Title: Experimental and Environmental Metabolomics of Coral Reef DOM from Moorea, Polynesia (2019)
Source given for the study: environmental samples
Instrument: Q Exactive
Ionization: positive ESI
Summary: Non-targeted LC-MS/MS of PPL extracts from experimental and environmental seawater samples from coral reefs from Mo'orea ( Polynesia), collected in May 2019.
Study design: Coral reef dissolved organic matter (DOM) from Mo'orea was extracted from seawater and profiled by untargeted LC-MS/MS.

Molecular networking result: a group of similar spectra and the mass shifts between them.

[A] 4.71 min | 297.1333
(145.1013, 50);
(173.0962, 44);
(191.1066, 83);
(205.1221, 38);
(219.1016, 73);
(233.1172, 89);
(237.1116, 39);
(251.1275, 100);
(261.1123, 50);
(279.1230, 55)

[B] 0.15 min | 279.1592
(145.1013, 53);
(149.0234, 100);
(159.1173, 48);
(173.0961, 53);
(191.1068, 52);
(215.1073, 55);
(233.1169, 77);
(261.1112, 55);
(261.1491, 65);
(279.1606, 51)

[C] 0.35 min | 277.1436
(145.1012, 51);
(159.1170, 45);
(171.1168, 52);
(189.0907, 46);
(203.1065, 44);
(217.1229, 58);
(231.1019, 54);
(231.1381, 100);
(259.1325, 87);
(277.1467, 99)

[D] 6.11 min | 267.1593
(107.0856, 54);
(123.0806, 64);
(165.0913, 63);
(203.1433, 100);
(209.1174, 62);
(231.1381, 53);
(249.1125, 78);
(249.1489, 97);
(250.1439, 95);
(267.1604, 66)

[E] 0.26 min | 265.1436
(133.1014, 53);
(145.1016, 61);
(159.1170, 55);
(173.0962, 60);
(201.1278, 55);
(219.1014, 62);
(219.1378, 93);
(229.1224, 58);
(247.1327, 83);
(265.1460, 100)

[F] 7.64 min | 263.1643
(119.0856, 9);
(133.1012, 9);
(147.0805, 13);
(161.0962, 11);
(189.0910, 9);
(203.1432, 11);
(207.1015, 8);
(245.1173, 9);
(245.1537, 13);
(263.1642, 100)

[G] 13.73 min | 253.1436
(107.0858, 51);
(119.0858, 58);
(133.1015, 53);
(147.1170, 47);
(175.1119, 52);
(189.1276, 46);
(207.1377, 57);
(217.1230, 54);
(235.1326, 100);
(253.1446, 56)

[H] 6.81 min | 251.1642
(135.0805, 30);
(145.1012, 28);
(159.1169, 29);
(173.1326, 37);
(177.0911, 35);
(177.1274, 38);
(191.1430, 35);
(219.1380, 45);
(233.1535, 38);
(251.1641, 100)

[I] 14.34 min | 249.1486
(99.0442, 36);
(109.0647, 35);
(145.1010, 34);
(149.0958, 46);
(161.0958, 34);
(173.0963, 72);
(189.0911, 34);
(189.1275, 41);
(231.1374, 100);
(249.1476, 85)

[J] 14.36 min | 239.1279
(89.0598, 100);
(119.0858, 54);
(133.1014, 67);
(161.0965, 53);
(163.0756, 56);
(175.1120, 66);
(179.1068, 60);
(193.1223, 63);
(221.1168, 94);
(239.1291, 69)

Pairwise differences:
E - G: 12.0000 (+C)
E - F: 1.9793 (+O -CH2)
C - E: 12.0000 (+C)
B - E: 14.0156 (+CH2)
E - I: 15.9951 (+O)
E - H: 13.9794 (+O -H2)
E - J: 26.0157 (+C2H2)
A - E: 31.9897 (+O2)
D - E: 2.0157 (+H2)

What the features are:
E: [M+H-H2O]+ of C15H22O5. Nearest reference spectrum artemisinin, CC1CCC2C(C)C(=O)OC3OC4(C)CCC1C32OO4; the fit is partial, so an isomer is as likely. Belongs to Prenol lipids.
G: Likely formula C14H20O4 ([M+H]+, ion C14H21O4+).
F: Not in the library, but it fragments like Damsin (C=C1C(=O)OC2C1CCC(C)C1CCC(=O)C12C) offset by +14.0157 = +CH2. That gives C16H22O3 ([M+H]+). Probably one more CH2 (methylated form or homolog); the site is not known. The link is tentative.
C: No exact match. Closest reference: a known compound, CC(C(=O)O)=C1CCC2(C)CCC(=O)C(C)C2C1=O ([M+H]+ 265.1434), shifted by +12.0000 (+C). That gives C16H20O4 ([M+H]+). The link is tentative.
B: Likely formula C16H22O4 ([M+H]+, ion C16H23O4+).
I: analog of E with -O: C15H21O3+ (level 3).
H: Likely formula C15H22O3 ([M+H]+, ion C15H23O3+).
J: Likely formula C13H18O4 ([M+H]+, ion C13H19O4+).
A: Likely formula C15H20O6 ([M+H]+, ion C15H21O6+).
D: Ion formula C15H23O4+; adduct and structure open.
